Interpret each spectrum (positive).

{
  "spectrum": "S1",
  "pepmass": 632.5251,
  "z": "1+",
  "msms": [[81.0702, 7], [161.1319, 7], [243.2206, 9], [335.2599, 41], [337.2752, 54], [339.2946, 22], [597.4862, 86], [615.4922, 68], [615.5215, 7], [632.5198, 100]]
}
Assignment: The ion is C39H70NO5+. Class: Glycerolipids. Eluted at 7.0 min.
Peaks: 81.0702: C6H9+; 161.1319: C12H17+; 337.2752: C21H37O3+; 597.4862: C39H65O4+ (H2O + NH3 lost); 632.5198: precursor

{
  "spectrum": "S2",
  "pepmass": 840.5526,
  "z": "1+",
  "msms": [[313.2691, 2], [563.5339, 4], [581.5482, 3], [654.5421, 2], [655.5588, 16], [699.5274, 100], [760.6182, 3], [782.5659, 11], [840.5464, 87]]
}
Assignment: Fragments are those of a phosphatidylethanolamine. Mass fits PE 44:10, C49H78NO8P, as [M+H]+. Eluted at 6.4 min.

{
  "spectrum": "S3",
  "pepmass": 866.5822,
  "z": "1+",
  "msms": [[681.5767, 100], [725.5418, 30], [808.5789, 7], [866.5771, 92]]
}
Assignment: Level 3: PS 42:5 | C48H84NO10P | [M+H]+. Eluted at 6.5 min.

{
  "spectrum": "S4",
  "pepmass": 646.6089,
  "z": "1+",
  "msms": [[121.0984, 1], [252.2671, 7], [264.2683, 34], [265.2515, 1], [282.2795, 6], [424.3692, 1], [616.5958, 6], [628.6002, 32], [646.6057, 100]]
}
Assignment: ceramide; Cer 18:1;O2/24:2; C42H79NO3; [M+H]+. Eluted at 7.8 min.
Peaks: 252.2671: C17H34N+; 264.2683: C18H34N+; 282.2795: C18H36NO+; 628.6002: C42H78NO2+ (H2O lost); 646.6057: precursor

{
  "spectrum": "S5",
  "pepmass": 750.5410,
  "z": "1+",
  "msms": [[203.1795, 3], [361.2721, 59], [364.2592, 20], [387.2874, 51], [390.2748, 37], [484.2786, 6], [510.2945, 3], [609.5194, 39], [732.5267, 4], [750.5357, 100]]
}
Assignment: PE O-38:6, C43H76NO7P, [M+H]+ (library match). (ether phosphatidylethanolamine). Eluted at 6.8 min.
Peaks: 203.1795: C15H23+; 361.2721: C23H37O3+; 364.2592: C18H39NO4P+; 387.2874: C25H39O3+; 390.2748: C20H41NO4P+; 510.2945: C27H45NO6P+; 750.5357: precursor

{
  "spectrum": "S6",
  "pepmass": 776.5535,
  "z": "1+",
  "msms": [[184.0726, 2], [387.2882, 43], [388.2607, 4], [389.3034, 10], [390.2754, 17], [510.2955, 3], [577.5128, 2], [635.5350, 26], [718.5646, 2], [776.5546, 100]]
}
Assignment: Ion C45H79NO7P+, likely [M+H]+ of C45H78NO7P; structure open. Class: Glycerophospholipids. Eluted at 6.8 min.
Peaks: 387.2882: C25H39O3+; 389.3034: C25H41O3+; 390.2754: C20H41NO4P+; 510.2955: C27H45NO6P+; 776.5546: precursor

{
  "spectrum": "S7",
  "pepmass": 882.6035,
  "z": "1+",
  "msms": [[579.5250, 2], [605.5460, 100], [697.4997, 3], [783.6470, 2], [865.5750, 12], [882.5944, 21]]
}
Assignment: PI 36:1, C45H85O13P, [M+NH4]+; phosphatidylinositol by its class-specific fragments. Eluted at 6.5 min.
Peaks: 605.5460: C39H73O4+; 865.5750: C45H86O13P+ (NH3 lost)

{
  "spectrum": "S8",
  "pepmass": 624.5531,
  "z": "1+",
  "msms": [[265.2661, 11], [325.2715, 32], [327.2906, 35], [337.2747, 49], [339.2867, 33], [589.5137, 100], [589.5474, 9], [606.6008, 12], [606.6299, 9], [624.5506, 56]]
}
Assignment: diacylglycerol; DG 35:2; C38H70O5; [M+NH4]+. Eluted at 7.9 min.
Peaks: 325.2715: C20H37O3+; 327.2906: C20H39O3+; 337.2747: C21H37O3+; 624.5506: precursor

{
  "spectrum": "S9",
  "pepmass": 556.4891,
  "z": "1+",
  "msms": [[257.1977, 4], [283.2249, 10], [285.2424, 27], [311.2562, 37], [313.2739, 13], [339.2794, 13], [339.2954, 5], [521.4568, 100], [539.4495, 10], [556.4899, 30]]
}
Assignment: [M+NH4]+ of DG 30:1, C33H62O5 (rule-based lipid annotation). Eluted at 7.0 min.
Peaks: 283.2249: C17H31O3+; 285.2424: C17H33O3+; 311.2562: C19H35O3+; 313.2739: C19H37O3+; 521.4568: C33H61O4+ (H2O + NH3 lost); 556.4899: precursor

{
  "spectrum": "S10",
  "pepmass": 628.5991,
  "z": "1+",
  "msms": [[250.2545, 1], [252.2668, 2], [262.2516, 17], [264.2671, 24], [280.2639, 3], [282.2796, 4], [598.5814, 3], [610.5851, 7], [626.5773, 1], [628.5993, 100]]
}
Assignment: The ion is C42H78NO2+. Class: Sphingolipids. Eluted at 7.6 min.
Peaks: 252.2668: C17H34N+; 262.2516: C18H32N+; 264.2671: C18H34N+; 280.2639: C18H34NO+; 282.2796: C18H36NO+; 628.5993: precursor

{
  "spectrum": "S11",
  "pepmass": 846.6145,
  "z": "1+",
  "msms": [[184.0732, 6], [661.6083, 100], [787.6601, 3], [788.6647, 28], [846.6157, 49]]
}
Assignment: The ion is C46H89NO10P+. Class: Glycerophospholipids. Eluted at 7.6 min.
Peaks: 184.0732: C5H15NO4P+; 846.6157: precursor

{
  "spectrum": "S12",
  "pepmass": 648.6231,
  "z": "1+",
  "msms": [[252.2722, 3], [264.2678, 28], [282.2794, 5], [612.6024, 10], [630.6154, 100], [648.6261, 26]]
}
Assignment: Ion C42H82NO3+, likely [M+H]+ of C42H81NO3; structure open. Class: Sphingolipids. Eluted at 7.9 min.
Peaks: 264.2678: C18H34N+; 282.2794: C18H36NO+; 630.6154: C42H80NO2+ (H2O lost); 648.6261: precursor

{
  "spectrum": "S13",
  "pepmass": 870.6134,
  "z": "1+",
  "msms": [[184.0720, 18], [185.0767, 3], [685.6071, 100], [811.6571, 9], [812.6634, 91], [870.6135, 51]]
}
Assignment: Lipid: PS 42:3 (C48H88NO10P, [M+H]+). Eluted at 7.3 min.

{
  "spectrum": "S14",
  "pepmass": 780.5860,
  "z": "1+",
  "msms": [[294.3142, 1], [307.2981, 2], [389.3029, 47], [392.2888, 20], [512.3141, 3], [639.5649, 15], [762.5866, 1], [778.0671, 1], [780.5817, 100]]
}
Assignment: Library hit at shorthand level: PE O-40:5 | C45H82NO7P | [M+H]+. Compound class: ether phosphatidylethanolamine. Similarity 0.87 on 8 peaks. Eluted at 7.7 min.
Peaks: 294.3142: C20H40N+; 307.2981: C21H39O+; 389.3029: C25H41O3+; 780.5817: precursor

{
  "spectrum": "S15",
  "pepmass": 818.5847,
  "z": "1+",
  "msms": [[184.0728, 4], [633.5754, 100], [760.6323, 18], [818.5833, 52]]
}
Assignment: PS 38:1, C44H84NO10P, [M+H]+; phosphatidylserine by its class-specific fragments. Eluted at 7.2 min.

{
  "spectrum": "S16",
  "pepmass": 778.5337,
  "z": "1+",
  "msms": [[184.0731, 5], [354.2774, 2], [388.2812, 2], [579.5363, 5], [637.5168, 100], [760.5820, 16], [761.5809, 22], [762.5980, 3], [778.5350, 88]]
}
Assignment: [M+H]+ of PE 39:6, C44H76NO8P (rule-based lipid annotation). Eluted at 6.6 min.
Peaks: 579.5363: C37H71O4+; 778.5350: precursor

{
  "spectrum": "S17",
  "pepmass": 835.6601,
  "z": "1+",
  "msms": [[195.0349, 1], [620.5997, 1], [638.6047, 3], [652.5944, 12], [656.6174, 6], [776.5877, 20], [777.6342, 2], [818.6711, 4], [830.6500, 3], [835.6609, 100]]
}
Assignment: [M+Na]+ of SM 42:2;O2, C47H93N2O6P. Eluted at 7.5 min.
Peaks: 776.5877: C44H84NNaO6P+ (C3H9N lost); 835.6609: precursor

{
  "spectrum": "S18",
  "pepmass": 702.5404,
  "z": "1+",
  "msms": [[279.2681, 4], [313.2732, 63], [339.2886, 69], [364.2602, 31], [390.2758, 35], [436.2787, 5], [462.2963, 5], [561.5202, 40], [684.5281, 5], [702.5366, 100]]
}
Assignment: [M+H]+ of C39H76NO7P. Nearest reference: PE O-34:2; the fit is partial. (ether phosphatidylethanolamine). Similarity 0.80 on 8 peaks. Eluted at 7.1 min.
Peaks: 313.2732: C19H37O3+; 339.2886: C21H39O3+; 364.2602: C18H39NO4P+; 390.2758: C20H41NO4P+; 684.5281: C39H75NO6P+ (H2O lost); 702.5366: precursor

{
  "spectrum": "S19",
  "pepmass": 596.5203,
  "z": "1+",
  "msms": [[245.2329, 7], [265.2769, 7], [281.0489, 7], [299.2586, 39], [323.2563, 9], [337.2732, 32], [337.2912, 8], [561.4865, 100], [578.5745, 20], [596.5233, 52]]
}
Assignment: Fragments are those of a diacylglycerol. Mass fits DG 15:0_18:2, C36H66O5, as [M+NH4]+. Eluted at 7.4 min.
Peaks: 299.2586: C18H35O3+; 323.2563: C20H35O3+; 337.2732: C21H37O3+; 561.4865: C36H65O4+ (H2O + NH3 lost); 596.5233: precursor

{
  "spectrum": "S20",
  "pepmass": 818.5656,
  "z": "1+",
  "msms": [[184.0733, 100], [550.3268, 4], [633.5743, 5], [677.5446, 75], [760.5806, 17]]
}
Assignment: The ion is C47H81NO8P+. Class: Glycerophospholipids. Eluted at 7.0 min.
Peaks: 184.0733: C5H15NO4P+; 550.3268: C30H49NO6P+

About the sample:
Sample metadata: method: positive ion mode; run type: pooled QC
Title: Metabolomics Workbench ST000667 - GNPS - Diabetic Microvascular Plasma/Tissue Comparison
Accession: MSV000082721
